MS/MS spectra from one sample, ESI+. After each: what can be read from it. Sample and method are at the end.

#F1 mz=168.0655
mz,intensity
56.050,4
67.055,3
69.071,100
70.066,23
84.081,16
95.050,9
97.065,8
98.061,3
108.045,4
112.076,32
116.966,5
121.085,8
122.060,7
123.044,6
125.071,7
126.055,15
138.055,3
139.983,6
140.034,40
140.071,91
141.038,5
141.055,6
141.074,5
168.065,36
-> The ion is C8H10NO3+. Confidence 0.99. RT 39 s.
Peak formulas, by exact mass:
  168.065 C8H10NO3+ (precursor)
  141.055 C7H9O3+
  140.071 C7H10NO2+
  140.034 C6H6NO3+
  126.055 C6H8NO2+
  123.044 C7H7O2+
  122.060 C7H8NO+
  112.076 C6H10NO+
  97.065 C6H9O+
  95.050 C6H7O+
  84.081 C5H10N+
  70.066 C4H8N+
  69.071 C5H9+

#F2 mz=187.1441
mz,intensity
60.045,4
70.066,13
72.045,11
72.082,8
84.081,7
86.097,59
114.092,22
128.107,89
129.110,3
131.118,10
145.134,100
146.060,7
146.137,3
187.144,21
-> Likely formula C9H18N2O2 ([M+H]+, ion C9H19N2O2+). Confidence 0.96. RT 40 s.
Peak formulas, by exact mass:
  187.144 C9H19N2O2+ (precursor)
  145.134 C7H17N2O+
  131.118 C6H15N2O+
  128.107 C7H14NO+
  114.092 C6H12NO+
  86.097 C5H12N+
  84.081 C5H10N+
  72.082 C4H10N+
  72.045 C3H6NO+
  70.066 C4H8N+
Candidates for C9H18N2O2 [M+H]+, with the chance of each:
  N-(5-acetamidopentyl)acetamide, CC(=O)NCCCCCNC(C)=O (0.14)
  N-(4-acetamidobutyl)propanamide, CCC(=O)NCCCCNC(C)=O (in silico) (0.05)
  not listed (0.81)

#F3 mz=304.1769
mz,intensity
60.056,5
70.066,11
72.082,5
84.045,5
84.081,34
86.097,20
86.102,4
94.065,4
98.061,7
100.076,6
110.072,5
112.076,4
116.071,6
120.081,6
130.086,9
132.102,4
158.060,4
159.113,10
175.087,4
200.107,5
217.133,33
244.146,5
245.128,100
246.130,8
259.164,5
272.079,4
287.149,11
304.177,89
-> Likely formula C15H21N5O2 ([M+H]+, ion C15H22N5O2+). Confidence 0.85. RT 43 s.
Peak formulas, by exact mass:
  304.177 C15H22N5O2+ (precursor)
  245.128 C14H17N2O2+
  217.133 C11H15N5+•
  200.107 C13H14NO+
  159.113 C7H15N2O2+
  158.060 C10H8NO+
  130.086 C6H12NO2+
  120.081 C8H10N+
  116.071 C5H10NO2+
  110.072 C5H8N3+
  100.076 C5H10NO+
  98.061 C5H8NO+
  86.097 C5H12N+
  84.081 C5H10N+
  84.045 C4H6NO+
  72.082 C4H10N+
  70.066 C4H8N+
Candidates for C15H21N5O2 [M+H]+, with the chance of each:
  N=C(N)NCCCC1NC(=O)C(Cc2ccccc2)NC1=O (0.46)
  not listed (0.54)

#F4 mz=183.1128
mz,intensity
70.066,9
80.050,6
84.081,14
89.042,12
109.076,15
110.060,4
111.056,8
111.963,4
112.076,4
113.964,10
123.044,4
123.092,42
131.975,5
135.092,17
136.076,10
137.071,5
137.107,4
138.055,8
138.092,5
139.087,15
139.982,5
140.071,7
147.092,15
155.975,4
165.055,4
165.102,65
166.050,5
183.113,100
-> The ion is C9H15N2O2+. Confidence 0.97. RT 46 s.
Peak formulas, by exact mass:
  183.113 C9H15N2O2+ (precursor)
  165.102 C9H13N2O+
  147.092 C9H11N2+
  140.071 C7H10NO2+
  139.087 C7H11N2O+
  138.092 C8H12NO+
  138.055 C7H8NO2+
  137.107 C8H13N2+
  137.071 C7H9N2O+
  136.076 C8H10NO+
  135.092 C8H11N2+
  123.092 C7H11N2+
  123.044 C7H7O2+
  112.076 C6H10NO+
  111.056 C5H7N2O+
  110.060 C6H8NO+
  109.076 C6H9N2+
  84.081 C5H10N+
  80.050 C5H6N+
  70.066 C4H8N+

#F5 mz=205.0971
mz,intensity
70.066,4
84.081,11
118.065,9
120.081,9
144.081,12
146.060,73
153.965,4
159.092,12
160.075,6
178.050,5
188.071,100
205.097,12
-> Neutral formula C11H12N2O2 ([M+H]+); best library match Tryptophan, SMILES NC(Cc1c[nH]c2ccccc12)C(=O)O. Alternative with the same formula: O=C(O)CNCc1c[nH]c2ccccc12. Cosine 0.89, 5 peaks. RT 47 s.
Peak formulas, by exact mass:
  205.097 C11H13N2O2+ (precursor)
  188.071 C11H10NO2+
  160.075 C10H10NO+
  159.092 C10H11N2+
  146.060 C9H8NO+
  144.081 C10H10N+
  118.065 C8H8N+

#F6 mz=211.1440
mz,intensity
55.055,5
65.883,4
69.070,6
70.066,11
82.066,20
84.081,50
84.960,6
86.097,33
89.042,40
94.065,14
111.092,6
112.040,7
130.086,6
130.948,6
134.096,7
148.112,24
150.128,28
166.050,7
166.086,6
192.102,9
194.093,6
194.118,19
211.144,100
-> The ion is C11H19N2O2+. Confidence 0.98. RT 49 s.
Peak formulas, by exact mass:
  211.144 C11H19N2O2+ (precursor)
  194.118 C11H16NO2+
  166.086 C9H12NO2+
  150.128 C10H16N+
  148.112 C10H14N+
  134.096 C9H12N+
  130.086 C6H12NO2+
  112.040 C5H6NO2+
  111.092 C6H11N2+
  94.065 C6H8N+
  86.097 C5H12N+
  84.081 C5H10N+
  82.066 C5H8N+
  70.066 C4H8N+
  69.070 C5H9+
  55.055 C4H7+

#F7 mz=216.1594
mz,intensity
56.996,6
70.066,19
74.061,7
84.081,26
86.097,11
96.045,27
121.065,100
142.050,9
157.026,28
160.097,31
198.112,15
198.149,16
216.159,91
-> Likely formula C11H21NO3 ([M+H]+, ion C11H22NO3+). Confidence 0.84. RT 51 s.
Peak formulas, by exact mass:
  216.159 C11H22NO3+ (precursor)
  198.149 C11H20NO2+
  160.097 C7H14NO3+
  121.065 C8H9O+
  96.045 C5H6NO+
  86.097 C5H12N+
  84.081 C5H10N+
  74.061 C3H8NO+
  70.066 C4H8N+
Candidates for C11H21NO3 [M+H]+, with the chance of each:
  CC(=O)CC(C)NC(CC(C)C)C(=O)O (0.08)
  CCC=CCCCNC(C(=O)O)C(C)O (0.05)
  CCC(C)C(NC(C)CC(C)=O)C(=O)O (0.03)
  not listed (0.84)

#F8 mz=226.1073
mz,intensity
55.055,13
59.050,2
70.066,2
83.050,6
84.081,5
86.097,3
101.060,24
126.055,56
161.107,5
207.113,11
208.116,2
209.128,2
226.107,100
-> Likely formula C11H15NO4 ([M+H]+, ion C11H16NO4+). Confidence 0.78. RT 52 s.
Peak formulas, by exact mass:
  226.107 C11H16NO4+ (precursor)
  126.055 C6H8NO2+
  101.060 C5H9O2+
  86.097 C5H12N+
  84.081 C5H10N+
  83.050 C5H7O+
  70.066 C4H8N+
  59.050 C3H7O+
  55.055 C4H7+
Candidates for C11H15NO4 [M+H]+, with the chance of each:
  5-(3-hydroxy-2-methyl-4-oxo-1-pyridinyl)pentanoic acid, Cc1c(O)c(=O)ccn1CCCCC(=O)O (0.17)
  not listed (0.83)

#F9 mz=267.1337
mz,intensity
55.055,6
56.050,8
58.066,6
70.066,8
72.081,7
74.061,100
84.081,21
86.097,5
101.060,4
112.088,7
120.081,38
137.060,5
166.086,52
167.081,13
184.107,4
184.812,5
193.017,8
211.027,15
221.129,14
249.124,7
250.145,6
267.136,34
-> Level 3: C13H18N2O4 | [M+H]+ | H-Thr-Phe-OH or isomer | CC(O)C(N)C(=O)NC(Cc1ccccc1)C(=O)O. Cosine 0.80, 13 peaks. RT 54 s.
Peak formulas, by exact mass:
  267.136 C13H19N2O4+ (precursor)
  249.124 C13H17N2O3+
  221.129 C12H17N2O2+
  166.086 C9H12NO2+
  137.060 C8H9O2+
  120.081 C8H10N+
  86.097 C5H12N+
  84.081 C5H10N+
  74.061 C3H8NO+
  72.081 C4H10N+
  70.066 C4H8N+
  58.066 C3H8N+
  56.050 C3H6N+

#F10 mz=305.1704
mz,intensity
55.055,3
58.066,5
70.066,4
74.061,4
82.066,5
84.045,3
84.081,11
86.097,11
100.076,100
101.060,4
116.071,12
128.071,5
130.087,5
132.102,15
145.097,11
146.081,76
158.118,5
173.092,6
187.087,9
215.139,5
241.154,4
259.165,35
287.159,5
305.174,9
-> Likely formula C13H24N2O6 ([M+H]+, ion C13H25N2O6+). Confidence 0.99. RT 54 s.
Peak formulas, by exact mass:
  305.174 C13H25N2O6+ (precursor)
  259.165 C12H23N2O4+
  215.139 C10H19N2O3+
  187.087 C11H11N2O+
  173.092 C7H13N2O3+
  158.118 C8H16NO2+
  146.081 C6H12NO3+
  145.097 C6H13N2O2+
  132.102 C6H14NO2+
  130.087 C6H12NO2+
  128.071 C6H10NO2+
  116.071 C5H10NO2+
  101.060 C5H9O2+
  100.076 C5H10NO+
  86.097 C5H12N+
  84.081 C5H10N+
  82.066 C5H8N+
  70.066 C4H8N+
  58.066 C3H8N+
Candidates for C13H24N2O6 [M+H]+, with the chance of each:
  CCC(C)C(NC(=O)C(NC(C)C(=O)O)C(C)O)C(=O)O (in silico) (0.05)
  CCC(C)C(NC(=O)C(C)NC(C(=O)O)C(C)O)C(=O)O (in silico) (0.05)
  not listed (0.90)

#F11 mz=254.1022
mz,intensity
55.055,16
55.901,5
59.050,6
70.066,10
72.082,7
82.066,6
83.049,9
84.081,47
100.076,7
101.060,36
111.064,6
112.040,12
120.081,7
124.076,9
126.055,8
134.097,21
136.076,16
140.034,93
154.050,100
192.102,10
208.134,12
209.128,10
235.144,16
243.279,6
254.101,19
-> The ion is C12H16NO5+. Confidence 0.99. RT 59 s.
Peak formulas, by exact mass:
  254.101 C12H16NO5+ (precursor)
  192.102 C11H14NO2+
  154.050 C7H8NO3+
  140.034 C6H6NO3+
  136.076 C8H10NO+
  134.097 C9H12N+
  126.055 C6H8NO2+
  124.076 C7H10NO+
  120.081 C8H10N+
  112.040 C5H6NO2+
  101.060 C5H9O2+
  100.076 C5H10NO+
  84.081 C5H10N+
  83.049 C5H7O+
  72.082 C4H10N+
  70.066 C4H8N+
  59.050 C3H7O+
  55.055 C4H7+

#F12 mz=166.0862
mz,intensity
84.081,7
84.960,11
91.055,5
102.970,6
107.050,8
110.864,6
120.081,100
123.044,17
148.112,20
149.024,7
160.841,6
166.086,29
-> Likely formula C9H11NO2 ([M+H]+, ion C9H12NO2+). Confidence 0.97. RT 60 s.
Peak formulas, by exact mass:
  166.086 C9H12NO2+ (precursor)
  123.044 C7H7O2+
  120.081 C8H10N+
  107.050 C7H7O+
  91.055 C7H7+
  84.081 C5H10N+
Candidates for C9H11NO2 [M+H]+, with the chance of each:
  Phenylalanine, NC(Cc1ccccc1)C(=O)O (0.47)
  not listed (0.53)

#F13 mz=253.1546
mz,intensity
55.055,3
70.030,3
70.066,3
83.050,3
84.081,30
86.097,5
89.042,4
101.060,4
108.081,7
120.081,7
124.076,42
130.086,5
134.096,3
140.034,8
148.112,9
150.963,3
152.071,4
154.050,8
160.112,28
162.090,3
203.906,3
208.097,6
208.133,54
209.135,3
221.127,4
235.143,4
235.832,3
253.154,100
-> Tentative composition C13H21N2O3+. Confidence 0.57. RT 64 s.
Peak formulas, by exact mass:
  253.154 C13H21N2O3+ (precursor)
  208.133 C12H18NO2+
  208.097 C11H14NO3+
  160.112 C11H14N+
  154.050 C7H8NO3+
  152.071 C8H10NO2+
  148.112 C10H14N+
  140.034 C6H6NO3+
  134.096 C9H12N+
  130.086 C6H12NO2+
  124.076 C7H10NO+
  120.081 C8H10N+
  108.081 C7H10N+
  101.060 C5H9O2+
  86.097 C5H12N+
  84.081 C5H10N+
  83.050 C5H7O+
  70.066 C4H8N+
  70.030 C3H4NO+
  55.055 C4H7+

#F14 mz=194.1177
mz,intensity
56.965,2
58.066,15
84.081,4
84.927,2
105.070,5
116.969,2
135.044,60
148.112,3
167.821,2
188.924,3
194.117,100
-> The ion is C11H16NO2+. Confidence 0.99. RT 68 s.
Peak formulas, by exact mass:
  194.117 C11H16NO2+ (precursor)
  148.112 C10H14N+
  135.044 C8H7O2+
  105.070 C8H9+
  84.081 C5H10N+
  58.066 C3H8N+
Candidates, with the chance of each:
  (3-carboxyphenyl)methyl-trimethylazanium, C[N+](C)(C)Cc1cccc(C(=O)O)c1 as [M]+ (0.19)
  (4-carboxyphenyl)methyl-trimethylazanium, C[N+](C)(C)Cc1ccc(C(=O)O)cc1 as [M]+ (0.19)
  1,3-Benzodioxolylbutanamine, CCC(N)Cc1ccc2c(c1)OCO2 as [M+H]+ (0.05)
  not listed (0.57)

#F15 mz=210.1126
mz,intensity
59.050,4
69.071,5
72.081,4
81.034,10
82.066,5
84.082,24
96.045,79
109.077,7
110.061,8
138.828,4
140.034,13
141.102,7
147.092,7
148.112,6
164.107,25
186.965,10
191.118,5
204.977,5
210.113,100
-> The ion is C11H16NO3+. Confidence 0.99. RT 68 s.
Peak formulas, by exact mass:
  210.113 C11H16NO3+ (precursor)
  164.107 C10H14NO+
  148.112 C10H14N+
  140.034 C6H6NO3+
  110.061 C6H8NO+
  96.045 C5H6NO+
  84.082 C5H10N+
  82.066 C5H8N+
  81.034 C5H5O+
  72.081 C4H10N+
  69.071 C5H9+
  59.050 C3H7O+

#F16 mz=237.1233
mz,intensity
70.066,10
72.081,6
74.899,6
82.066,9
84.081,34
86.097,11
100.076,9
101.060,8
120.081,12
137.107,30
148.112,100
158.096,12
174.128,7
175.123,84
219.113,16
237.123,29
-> Likely formula C12H16N2O3 ([M+H]+, ion C12H17N2O3+). Confidence 0.79. RT 72 s.
Peak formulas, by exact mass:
  237.123 C12H17N2O3+ (precursor)
  219.113 C12H15N2O2+
  175.123 C11H15N2+
  158.096 C11H12N+
  148.112 C10H14N+
  137.107 C8H13N2+
  120.081 C8H10N+
  101.060 C5H9O2+
  100.076 C5H10NO+
  86.097 C5H12N+
  84.081 C5H10N+
  82.066 C5H8N+
  72.081 C4H10N+
  70.066 C4H8N+

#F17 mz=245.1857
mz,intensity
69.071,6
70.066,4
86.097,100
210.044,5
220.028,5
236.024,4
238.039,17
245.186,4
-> Likely formula C12H24N2O3 ([M+H]+, ion C12H25N2O3+). Class: Carboxylic acids and derivatives. Confidence 0.97. RT 92 s.
Peak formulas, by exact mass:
  245.186 C12H25N2O3+ (precursor)
  86.097 C5H12N+
  69.071 C5H9+
Candidates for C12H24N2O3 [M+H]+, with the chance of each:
  Isoleucylisoleucine, CCC(C)C(N)C(=O)NC(C(=O)O)C(C)CC (0.08)
  H-Leu-Ile-OH, CCC(C)C(NC(=O)C(N)CC(C)C)C(=O)O (0.05)
  Leucylleucine, CC(C)CC(N)C(=O)NC(CC(C)C)C(=O)O (0.05)
  H-Ile-Leu-OH, CCC(C)C(N)C(=O)NC(CC(C)C)C(=O)O (0.04)
  not listed (0.78)

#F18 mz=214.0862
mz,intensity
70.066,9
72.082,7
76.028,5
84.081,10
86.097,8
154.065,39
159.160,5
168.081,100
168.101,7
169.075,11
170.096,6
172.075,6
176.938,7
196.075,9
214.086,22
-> Likely formula C13H11NO2 ([M+H]+, ion C13H12NO2+). Confidence 0.72. RT 110 s.
Peak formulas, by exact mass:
  214.086 C13H12NO2+ (precursor)
  196.075 C13H10NO+
  172.075 C11H10NO+
  170.096 C12H12N+
  168.081 C12H10N+
  154.065 C11H8N+

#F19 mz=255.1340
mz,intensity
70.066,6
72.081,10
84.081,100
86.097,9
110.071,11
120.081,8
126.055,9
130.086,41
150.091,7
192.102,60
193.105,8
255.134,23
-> Likely formula C12H18N2O4 ([M+H]+, ion C12H19N2O4+). Class: Carboxylic acids and derivatives. Confidence 0.96. RT 121 s.
Peak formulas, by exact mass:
  255.134 C12H19N2O4+ (precursor)
  192.102 C11H14NO2+
  150.091 C9H12NO+
  130.086 C6H12NO2+
  126.055 C6H8NO2+
  120.081 C8H10N+
  86.097 C5H12N+
  84.081 C5H10N+
  72.081 C4H10N+
  70.066 C4H8N+
Candidates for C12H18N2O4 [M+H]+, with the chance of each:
  Pyridosine, Cc1cc(=O)c(O)cn1CCCCC(N)C(=O)O (0.27)
  6-(2-acetyl-3-hydroxypyrrol-1-yl)-2-aminohexanoic acid, CC(=O)c1c(O)ccn1CCCCC(N)C(=O)O (0.03)
  not listed (0.70)

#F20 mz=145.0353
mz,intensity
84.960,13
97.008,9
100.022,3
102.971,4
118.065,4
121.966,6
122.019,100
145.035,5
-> No annotation. RT 122 s.

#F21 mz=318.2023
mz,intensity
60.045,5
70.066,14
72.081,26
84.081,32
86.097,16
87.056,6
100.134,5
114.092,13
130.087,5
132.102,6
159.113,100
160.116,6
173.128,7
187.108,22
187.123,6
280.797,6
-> Likely formula C14H27N3O5 ([M+H]+, ion C14H28N3O5+). Class: Carboxylic acids and derivatives. Confidence 0.96. RT 123 s.
Peak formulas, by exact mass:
  187.123 C12H15N2+
  187.108 C8H15N2O3+
  173.128 C8H17N2O2+
  159.113 C7H15N2O2+
  132.102 C6H14NO2+
  130.087 C6H12NO2+
  114.092 C6H12NO+
  87.056 C3H7N2O+
  86.097 C5H12N+
  84.081 C5H10N+
  72.081 C4H10N+
  70.066 C4H8N+
  60.045 C2H6NO+
Candidates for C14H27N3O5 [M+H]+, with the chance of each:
  Ser-Val-Leu, CC(C)CC(NC(=O)C(NC(=O)C(N)CO)C(C)C)C(=O)O (0.15)
  Ser-Val-Ile, CCC(C)C(NC(=O)C(NC(=O)C(N)CO)C(C)C)C(=O)O (0.12)
  not listed (0.73)

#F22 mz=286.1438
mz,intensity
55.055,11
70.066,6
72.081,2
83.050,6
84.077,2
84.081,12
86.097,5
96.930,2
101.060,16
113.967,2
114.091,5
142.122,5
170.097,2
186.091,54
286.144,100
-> The ion is C17H20NO3+. Confidence 1.00. RT 127 s.
Peak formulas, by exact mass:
  286.144 C17H20NO3+ (precursor)
  186.091 C12H12NO+
  114.091 C6H12NO+
  101.060 C5H9O2+
  86.097 C5H12N+
  84.081 C5H10N+
  83.050 C5H7O+
  72.081 C4H10N+
  70.066 C4H8N+
  55.055 C4H7+

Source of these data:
Sample origin: Rattus norvegicus
Instrument: Q Exactive
Preparation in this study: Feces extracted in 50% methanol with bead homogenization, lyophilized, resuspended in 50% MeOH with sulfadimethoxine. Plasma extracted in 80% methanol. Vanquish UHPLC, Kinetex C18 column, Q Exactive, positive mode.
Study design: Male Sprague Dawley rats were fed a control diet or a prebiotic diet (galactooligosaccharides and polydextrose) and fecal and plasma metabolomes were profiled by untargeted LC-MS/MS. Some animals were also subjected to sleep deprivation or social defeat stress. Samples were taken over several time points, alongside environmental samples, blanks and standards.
Sample: method: C18 reverse phase, positive mode, Q Exactive; strain: Sprague Dawley; extract: methanol-water methanol-water (1:1); treatment: prebiotic diet (GOS and polydextrose); material: feces; time: time point 1; latitude and longitude as deposited: 42.06 N, 87.67 W
Project: ONR Primary - Stool and Plasma
Accession: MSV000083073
